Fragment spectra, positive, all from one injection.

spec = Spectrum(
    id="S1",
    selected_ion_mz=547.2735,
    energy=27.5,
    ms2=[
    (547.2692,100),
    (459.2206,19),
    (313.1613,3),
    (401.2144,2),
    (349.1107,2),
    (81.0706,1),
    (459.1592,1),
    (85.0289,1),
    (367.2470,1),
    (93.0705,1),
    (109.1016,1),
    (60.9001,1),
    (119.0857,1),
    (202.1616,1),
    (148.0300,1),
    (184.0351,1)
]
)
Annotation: Unassigned.

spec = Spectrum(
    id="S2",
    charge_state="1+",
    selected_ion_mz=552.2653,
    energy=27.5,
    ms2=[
    (223.1329,100,"C13H19O3+"),
    (107.0860,40,"C8H11+"),
    (125.0963,35,"C8H13O+"),
    (83.0862,29,"C6H11+"),
    (181.1223,26,"C11H17O2+"),
    (205.1223,13,"C13H17O2+"),
    (97.0290,13,"C5H5O2+"),
    (165.0910,9,"C10H13O2+"),
    (163.1120,9,"C11H15O+"),
    (159.1169,7,"C12H15+"),
    (119.0859,6,"C9H11+"),
    (177.1273,6,"C12H17O+"),
    (55.0550,6,"C4H7+"),
    (153.1273,5,"C10H17O+"),
    (135.1171,5,"C10H15+"),
    (147.0802,5,"C10H11O+"),
    (121.1014,5,"C9H13+"),
    (83.0500,4)
]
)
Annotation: Ion C24H42NO13+, likely [M+NH4]+ of C24H38O13; structure open.

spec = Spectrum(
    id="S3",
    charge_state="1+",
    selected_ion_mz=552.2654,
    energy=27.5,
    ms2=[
    (223.1329,100,"C13H19O3+"),
    (181.1223,21,"C11H17O2+"),
    (97.0289,19,"C5H5O2+"),
    (69.0343,8,"C4H5O+"),
    (165.0911,7,"C10H13O2+"),
    (73.0292,6,"C3H5O2+"),
    (85.0290,6,"C4H5O2+"),
    (95.0860,5,"C7H11+"),
    (121.1014,5,"C9H13+"),
    (107.0859,5,"C8H11+"),
    (163.1116,5,"C11H15O+"),
    (135.1169,4,"C10H15+"),
    (123.0808,4),
    (57.0344,3),
    (93.0705,3)
]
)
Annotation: Ion C24H42NO13+, likely [M+NH4]+ of C24H38O13; structure open.

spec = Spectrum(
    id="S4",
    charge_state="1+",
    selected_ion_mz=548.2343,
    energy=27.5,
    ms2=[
    (85.0291,100,"C4H5O2+"),
    (71.0499,74,"C4H7O+"),
    (129.0548,46,"C6H9O3+"),
    (139.0390,46,"C7H7O3+"),
    (147.0652,30,"C6H11O4+"),
    (121.0287,26,"C7H5O2+"),
    (57.0344,12,"C3H5O+"),
    (83.0498,12,"C5H7O+"),
    (85.0655,11,"C5H9O+"),
    (111.0444,7,"C6H7O2+"),
    (75.0448,6,"C3H7O2+"),
    (145.0497,5,"C6H9O4+"),
    (127.0391,5,"C6H7O3+"),
    (97.0290,5,"C5H5O2+"),
    (213.1120,5,"C11H17O4+"),
    (69.0343,4)
]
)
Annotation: Ion C24H38NO13+, likely [M+NH4]+ of C24H34O13; structure open.

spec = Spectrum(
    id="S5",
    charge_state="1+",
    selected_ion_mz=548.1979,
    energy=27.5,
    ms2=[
    (177.0547,100,"C10H9O3+"),
    (145.0285,40,"C9H5O2+"),
    (117.0338,13,"C8H5O+"),
    (149.0598,5,"C9H9O2+"),
    (89.0391,4,"C7H5+")
]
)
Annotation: Ion C23H34NO14+, likely [M+NH4]+ of C23H30O14; structure open.

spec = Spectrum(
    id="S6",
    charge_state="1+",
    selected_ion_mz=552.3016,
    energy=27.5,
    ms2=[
    (175.1482,100,"C13H19+"),
    (193.1588,27,"C13H21O+"),
    (119.0858,26,"C9H11+"),
    (133.1013,25,"C10H13+"),
    (223.1329,23,"C13H19O3+"),
    (95.0860,8,"C7H11+"),
    (107.0860,8,"C8H11+"),
    (109.1016,7,"C8H13+"),
    (105.0702,7,"C8H9+"),
    (85.0291,6,"C4H5O2+"),
    (69.0707,6,"C5H9+"),
    (97.0289,5,"C5H5O2+"),
    (147.1166,5,"C11H15+"),
    (137.0960,5,"C9H13O+"),
    (181.1222,5,"C11H17O2+"),
    (135.1169,4),
    (83.0862,4),
    (125.0963,4)
]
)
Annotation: Ion C25H46NO12+, likely [M+NH4]+ of C25H42O12; structure open. Likely class: Prenol lipids.
Chance of each structure for C25H42O12 [M+NH4]+: CC1=C(C=CC(C)OC2OC(CO)C(O)C(O)C2O)C(C)(C)CC(OC2OC(CO)C(O)C(O)C2O)C1, p=0.23; 3-hydroxy-beta-ionol 3-[glucosyl-(1->6)-glucoside], CC1=C(C=CC(C)O)C(C)(C)CC(OC2OC(COC3OC(CO)C(O)C(O)C3O)C(O)C(O)C2O)C1, p=0.06; something else, p=0.71

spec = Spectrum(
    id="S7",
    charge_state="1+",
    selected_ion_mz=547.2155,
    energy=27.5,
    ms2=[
    (547.2131,100,"C26H36NaO11+ precursor"),
    (159.0418,3,"C8H8NaO2+"),
    (347.0962,2),
    (385.1622,2,"C20H26NaO6+ (C6H10O5 lost)"),
    (85.0290,1,"C4H5O2+"),
    (223.1324,1,"C13H19O3+"),
    (205.1225,1,"C13H17O2+"),
    (123.0807,1,"C8H11O+"),
    (223.0944,1,"C10H16NaO4+"),
    (121.0656,1,"C8H9O+"),
    (165.0906,1,"C10H13O2+"),
    (385.2187,1),
    (97.0291,1,"C5H5O2+"),
    (111.0419,1,"C4H8NaO2+"),
    (147.0793,1),
    (185.0428,1,"C6H10NaO5+"),
    (384.1543,1,"C20H25NaO6+•")
]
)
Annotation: Ion C26H36NaO11+, likely [M+Na]+ of C26H36O11; structure open.
Chance of each structure for C26H36O11 [M+Na]+: Secoisolariciresinol monoglucoside, COc1cc(CC(CO)C(COC2OC(CO)C(O)C(O)C2O)Cc2ccc(O)c(OC)c2)ccc1O, p=0.29; COc1cc(CC(CO)C(CO)Cc2ccc(OC3OC(CO)C(O)C(O)C3O)c(OC)c2)ccc1O, p=0.14; COc1cc(CCCO)ccc1OC(CO)Cc1ccc(OC2OC(CO)C(O)C(O)C2O)c(OC)c1, p=0.05; something else, p=0.52

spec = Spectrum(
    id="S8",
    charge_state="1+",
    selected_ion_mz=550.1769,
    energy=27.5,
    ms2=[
    (153.0547,100,"C8H9O3+"),
    (163.0390,96,"C9H7O3+"),
    (339.0711,70,"C15H15O9+"),
    (195.0652,55,"C10H11O4+"),
    (203.0339,52,"C11H7O4+"),
    (85.0291,16,"C4H5O2+"),
    (291.0497,16,"C14H11O7+"),
    (279.0500,13,"C13H11O7+"),
    (321.0604,12),
    (135.0442,10,"C8H7O2+"),
    (215.0339,8,"C12H7O4+"),
    (371.0974,8,"C16H19O10+ (C6H13NO5 lost)"),
    (261.0393,8,"C13H9O6+"),
    (231.0289,8,"C12H7O5+"),
    (145.0285,7,"C9H5O2+"),
    (233.0447,7,"C12H9O5+"),
    (205.0494,6,"C11H9O4+"),
    (177.0180,5,"C9H5O4+")
]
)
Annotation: Ion formula C22H32NO15+; adduct and structure open.

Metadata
Species named by the depositors: Bergenia purpurascens
Mass spectrometer: Q Exactive
Project: Reference metabolome of Bergenia purpurascens, several tissues, redundant spectra removed
